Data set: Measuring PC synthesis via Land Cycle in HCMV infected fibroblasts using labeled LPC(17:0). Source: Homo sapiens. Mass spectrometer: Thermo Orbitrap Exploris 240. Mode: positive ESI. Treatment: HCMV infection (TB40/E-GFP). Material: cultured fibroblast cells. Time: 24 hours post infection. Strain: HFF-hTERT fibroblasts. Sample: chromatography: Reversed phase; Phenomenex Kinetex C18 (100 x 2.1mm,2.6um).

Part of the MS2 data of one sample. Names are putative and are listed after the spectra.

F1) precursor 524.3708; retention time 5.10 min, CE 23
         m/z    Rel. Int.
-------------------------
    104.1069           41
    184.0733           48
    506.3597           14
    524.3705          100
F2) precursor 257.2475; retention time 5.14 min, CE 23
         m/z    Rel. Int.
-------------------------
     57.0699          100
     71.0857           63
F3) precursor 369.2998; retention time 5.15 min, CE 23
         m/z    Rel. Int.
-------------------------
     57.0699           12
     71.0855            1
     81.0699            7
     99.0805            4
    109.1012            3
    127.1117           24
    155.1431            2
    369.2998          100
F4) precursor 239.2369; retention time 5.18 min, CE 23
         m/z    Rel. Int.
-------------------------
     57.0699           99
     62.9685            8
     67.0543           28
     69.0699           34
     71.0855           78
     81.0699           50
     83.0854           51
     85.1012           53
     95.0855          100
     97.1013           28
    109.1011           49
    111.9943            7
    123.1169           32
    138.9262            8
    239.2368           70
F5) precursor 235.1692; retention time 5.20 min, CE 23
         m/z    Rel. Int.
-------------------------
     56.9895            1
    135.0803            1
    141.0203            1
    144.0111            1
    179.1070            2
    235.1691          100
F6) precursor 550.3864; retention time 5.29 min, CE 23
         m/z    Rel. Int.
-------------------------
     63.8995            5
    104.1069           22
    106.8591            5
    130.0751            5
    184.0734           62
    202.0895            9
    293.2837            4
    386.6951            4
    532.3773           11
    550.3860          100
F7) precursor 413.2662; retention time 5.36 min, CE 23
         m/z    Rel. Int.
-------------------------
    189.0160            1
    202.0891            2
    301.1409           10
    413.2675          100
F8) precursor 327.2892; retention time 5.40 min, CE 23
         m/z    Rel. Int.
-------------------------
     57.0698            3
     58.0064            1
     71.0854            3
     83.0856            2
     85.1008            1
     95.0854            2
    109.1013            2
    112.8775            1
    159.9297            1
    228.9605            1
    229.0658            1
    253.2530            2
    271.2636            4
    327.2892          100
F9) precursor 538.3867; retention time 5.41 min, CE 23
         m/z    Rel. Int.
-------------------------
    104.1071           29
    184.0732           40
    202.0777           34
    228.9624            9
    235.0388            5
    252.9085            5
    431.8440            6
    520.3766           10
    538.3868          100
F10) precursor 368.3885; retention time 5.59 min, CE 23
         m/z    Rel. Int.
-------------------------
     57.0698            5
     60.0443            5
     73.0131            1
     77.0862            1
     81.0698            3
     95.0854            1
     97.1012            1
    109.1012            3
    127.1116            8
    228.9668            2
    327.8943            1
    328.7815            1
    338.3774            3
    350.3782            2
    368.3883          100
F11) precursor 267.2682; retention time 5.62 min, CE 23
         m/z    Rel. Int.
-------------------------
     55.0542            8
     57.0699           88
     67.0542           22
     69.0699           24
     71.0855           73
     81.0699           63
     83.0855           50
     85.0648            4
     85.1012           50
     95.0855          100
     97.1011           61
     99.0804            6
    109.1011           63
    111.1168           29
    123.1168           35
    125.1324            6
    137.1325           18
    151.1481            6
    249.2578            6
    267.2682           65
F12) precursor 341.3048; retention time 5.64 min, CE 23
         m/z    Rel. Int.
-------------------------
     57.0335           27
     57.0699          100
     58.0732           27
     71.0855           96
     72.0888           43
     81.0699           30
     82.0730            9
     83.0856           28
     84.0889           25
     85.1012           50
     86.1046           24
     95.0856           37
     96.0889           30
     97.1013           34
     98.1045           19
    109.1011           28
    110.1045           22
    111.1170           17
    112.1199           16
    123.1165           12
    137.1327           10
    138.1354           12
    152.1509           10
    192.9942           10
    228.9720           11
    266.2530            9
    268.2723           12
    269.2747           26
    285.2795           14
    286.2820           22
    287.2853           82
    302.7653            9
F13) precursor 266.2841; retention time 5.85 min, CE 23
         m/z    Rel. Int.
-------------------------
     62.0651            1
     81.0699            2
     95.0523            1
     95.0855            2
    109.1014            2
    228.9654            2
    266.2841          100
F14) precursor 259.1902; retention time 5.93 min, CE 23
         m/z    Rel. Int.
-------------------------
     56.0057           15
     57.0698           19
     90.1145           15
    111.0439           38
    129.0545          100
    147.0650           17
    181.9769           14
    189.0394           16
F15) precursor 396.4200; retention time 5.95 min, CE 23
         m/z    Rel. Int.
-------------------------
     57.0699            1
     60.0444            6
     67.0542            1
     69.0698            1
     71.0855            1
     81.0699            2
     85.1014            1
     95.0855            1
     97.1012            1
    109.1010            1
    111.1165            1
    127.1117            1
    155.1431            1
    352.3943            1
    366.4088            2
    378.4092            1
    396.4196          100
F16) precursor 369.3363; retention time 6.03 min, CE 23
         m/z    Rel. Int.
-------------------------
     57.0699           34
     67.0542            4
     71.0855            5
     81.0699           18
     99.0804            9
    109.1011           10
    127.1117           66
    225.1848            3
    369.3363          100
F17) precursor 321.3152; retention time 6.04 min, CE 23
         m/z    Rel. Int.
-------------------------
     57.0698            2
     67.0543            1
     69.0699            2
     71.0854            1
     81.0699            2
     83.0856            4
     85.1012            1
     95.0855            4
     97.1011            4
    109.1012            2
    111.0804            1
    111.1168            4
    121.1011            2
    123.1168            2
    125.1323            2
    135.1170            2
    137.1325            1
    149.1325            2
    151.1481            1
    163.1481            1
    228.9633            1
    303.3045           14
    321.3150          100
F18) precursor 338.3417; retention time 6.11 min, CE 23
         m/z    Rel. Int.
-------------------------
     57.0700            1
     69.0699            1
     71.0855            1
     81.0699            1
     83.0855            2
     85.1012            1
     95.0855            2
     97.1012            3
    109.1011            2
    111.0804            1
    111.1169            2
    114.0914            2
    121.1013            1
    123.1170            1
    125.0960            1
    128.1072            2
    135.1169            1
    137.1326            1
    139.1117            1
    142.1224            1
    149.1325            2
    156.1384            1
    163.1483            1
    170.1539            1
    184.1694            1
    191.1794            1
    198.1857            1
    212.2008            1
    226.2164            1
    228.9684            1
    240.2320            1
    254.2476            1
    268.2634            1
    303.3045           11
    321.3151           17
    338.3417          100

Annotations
F1 (524.3708): Level 3: LPC 18:0 | C26H54NO7P | [M+H]+.
Peak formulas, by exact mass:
104.1069: C5H14NO+
184.0733: C5H15NO4P+
506.3597: C26H53NO6P+ loss of H2O
524.3705: precursor
F2 (257.2475): The ion is C16H33O2+. Possibly formed in the source.
Peak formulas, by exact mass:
57.0699: C4H9+
71.0857: C5H11+
F3 (369.2998): The ion is C22H41O4+. Likely class: Fatty Acyls.
Peak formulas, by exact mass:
57.0699: C4H9+
71.0855: C5H11+
81.0699: C6H9+
99.0805: C6H11O+
109.1012: C8H13+
127.1117: C8H15O+
155.1431: C10H19O+
369.2998: precursor
F4 (239.2369): The ion is C16H31O+. Likely class: Fatty Acyls.
Peak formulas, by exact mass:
57.0699: C4H9+
67.0543: C5H7+
69.0699: C5H9+
71.0855: C5H11+
81.0699: C6H9+
83.0854: C6H11+
85.1012: C6H13+
95.0855: C7H11+
97.1013: C7H13+
109.1011: C8H13+
123.1169: C9H15+
239.2368: precursor
F5 (235.1692): The ion is C15H23O2+.
Structure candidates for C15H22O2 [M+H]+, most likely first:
5-methoxy-2,3,4-trimethyl-6-(3-methylbut-2-enyl)phenol, COc1c(C)c(C)c(C)c(O)c1CC=C(C)C, p=0.14
other, p=0.86
Peak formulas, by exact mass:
135.0803: C9H11O+
179.1070: C11H15O2+ loss of C4H8
235.1691: precursor
F6 (550.3864): Fragments are those of a lysophosphatidylcholine. Mass fits LPC 20:1, C28H56NO7P, as [M+H]+. The chain is known only by its carbons and double bonds.
Peak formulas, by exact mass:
104.1069: C5H14NO+
184.0734: C5H15NO4P+
293.2837: C20H37O+
532.3773: C28H55NO6P+ loss of H2O
550.3860: precursor
F7 (413.2662): The ion is C24H38NaO4+. Likely class: Benzene and substituted derivatives.
Structure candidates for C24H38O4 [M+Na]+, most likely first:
Dioctyl Phthalate, CCCCCCCCOC(=O)c1ccccc1C(=O)OCCCCCCCC, p=0.30
Diisooctyl phthalate, CC(C)CCCCCOC(=O)c1ccccc1C(=O)OCCCCCC(C)C, p=0.16
CCCCCCC(C)OC(=O)c1ccccc1C(=O)OC(C)CCCCCC, p=0.04
other, p=0.50
Peak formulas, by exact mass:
189.0160: C8H6NaO4+
301.1409: C16H22NaO4+
413.2675: precursor
F8 (327.2892): The ion is C20H39O3+. Likely class: Glycerolipids.
Peak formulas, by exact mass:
57.0698: C4H9+
71.0854: C5H11+
83.0856: C6H11+
85.1008: C6H13+
95.0854: C7H11+
109.1013: C8H13+
253.2530: C17H33O+ loss of C3H6O2
271.2636: C17H35O2+ loss of C3H4O
327.2892: precursor
F9 (538.3867): Lipid: LPC 19:0 (C27H56NO7P, [M+H]+). Branching and the place of the chain on the backbone are not determined.
Peak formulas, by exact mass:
104.1071: C5H14NO+
184.0732: C5H15NO4P+
520.3766: C27H55NO6P+ loss of H2O
538.3868: precursor
F10 (368.3885): Best ion formula, uncertain: C24H50NO+.
Peak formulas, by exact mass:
57.0698: C4H9+
60.0443: C2H6NO+
81.0698: C6H9+
95.0854: C7H11+
97.1012: C7H13+
109.1012: C8H13+
127.1116: C8H15O+
338.3774: C23H48N+ loss of CH2O
350.3782: C24H48N+ loss of H2O
368.3883: precursor
F11 (267.2682): The ion is C18H35O+. Likely class: Fatty Acyls.
Peak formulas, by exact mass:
55.0542: C4H7+
57.0699: C4H9+
67.0542: C5H7+
69.0699: C5H9+
71.0855: C5H11+
81.0699: C6H9+
83.0855: C6H11+
85.0648: C5H9O+
85.1012: C6H13+
95.0855: C7H11+
97.1011: C7H13+
99.0804: C6H11O+
109.1011: C8H13+
111.1168: C8H15+
123.1168: C9H15+
125.1324: C9H17+
137.1325: C10H17+
151.1481: C11H19+
249.2578: C18H33+ loss of H2O
267.2682: precursor
F12 (341.3048): The ion is C21H41O3+.
Structure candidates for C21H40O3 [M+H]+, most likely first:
Glycidyl stearate, CCCCCCCCCCCCCCCCCC(=O)OCC1CO1, p=0.15
other, p=0.85
Peak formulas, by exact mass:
57.0335: C3H5O+
57.0699: C4H9+
71.0855: C5H11+
81.0699: C6H9+
83.0856: C6H11+
85.1012: C6H13+
95.0856: C7H11+
97.1013: C7H13+
109.1011: C8H13+
111.1170: C8H15+
123.1165: C9H15+
137.1327: C10H17+
285.2795: C18H37O2+ loss of C3H4O
F13 (266.2841): The ion is C18H36N+.
Peak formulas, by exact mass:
81.0699: C6H9+
95.0855: C7H11+
109.1014: C8H13+
266.2841: precursor
F14 (259.1902): Likely formula C14H26O4 ([M+H]+, ion C14H27O4+). Likely class: Fatty Acyls.
Structure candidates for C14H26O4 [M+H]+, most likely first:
Diisobutyl adipate, CC(C)COC(=O)CCCCC(=O)OCC(C)C, p=0.29
dibutyladipate, CCCCOC(=O)CCCCC(=O)OCCCC, p=0.07
Mono(2-ethylhexyl) adipate, CCCCC(CC)COC(=O)CCCCC(=O)O, p=0.05
other, p=0.59
Peak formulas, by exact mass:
57.0698: C4H9+
111.0439: C6H7O2+
129.0545: C6H9O3+
147.0650: C6H11O4+
F15 (396.4200): Best ion formula, uncertain: C26H54NO+.
Peak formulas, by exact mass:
57.0699: C4H9+
60.0444: C2H6NO+
67.0542: C5H7+
69.0698: C5H9+
71.0855: C5H11+
81.0699: C6H9+
85.1014: C6H13+
95.0855: C7H11+
97.1012: C7H13+
109.1010: C8H13+
111.1165: C8H15+
127.1117: C8H15O+
155.1431: C10H19O+
352.3943: C24H50N+ loss of C2H4O
366.4088: C25H52N+ loss of CH2O
378.4092: C26H52N+ loss of H2O
396.4196: precursor
F16 (369.3363): The ion is C23H45O3+.
Peak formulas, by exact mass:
57.0699: C4H9+
67.0542: C5H7+
71.0855: C5H11+
81.0699: C6H9+
99.0804: C6H11O+
109.1011: C8H13+
127.1117: C8H15O+
225.1848: C14H25O2+
369.3363: precursor
F17 (321.3152): The ion is C22H41O+. Likely class: Fatty Acyls.
Peak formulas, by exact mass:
57.0698: C4H9+
67.0543: C5H7+
69.0699: C5H9+
71.0854: C5H11+
81.0699: C6H9+
83.0856: C6H11+
85.1012: C6H13+
95.0855: C7H11+
97.1011: C7H13+
109.1012: C8H13+
111.0804: C7H11O+
111.1168: C8H15+
121.1011: C9H13+
123.1168: C9H15+
125.1323: C9H17+
135.1170: C10H15+
137.1325: C10H17+
149.1325: C11H17+
151.1481: C11H19+
163.1481: C12H19+
303.3045: C22H39+ loss of H2O
321.3150: precursor
F18 (338.3417): Likely formula C22H43NO ([M+H]+, ion C22H44NO+). Likely class: Fatty Acyls.
Peak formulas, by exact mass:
57.0700: C4H9+
69.0699: C5H9+
71.0855: C5H11+
81.0699: C6H9+
83.0855: C6H11+
85.1012: C6H13+
95.0855: C7H11+
97.1012: C7H13+
109.1011: C8H13+
111.0804: C7H11O+
111.1169: C8H15+
114.0914: C6H12NO+
121.1013: C9H13+
123.1170: C9H15+
125.0960: C8H13O+
128.1072: C7H14NO+
135.1169: C10H15+
137.1326: C10H17+
139.1117: C9H15O+
142.1224: C8H16NO+
149.1325: C11H17+
156.1384: C9H18NO+
163.1483: C12H19+
170.1539: C10H20NO+
184.1694: C11H22NO+
198.1857: C12H24NO+
212.2008: C13H26NO+
226.2164: C14H28NO+
240.2320: C15H30NO+ loss of C7H14
254.2476: C16H32NO+ loss of C6H12
268.2634: C17H34NO+ loss of C5H10
303.3045: C22H39+ loss of H2O + NH3
321.3151: C22H41O+ loss of NH3
338.3417: precursor
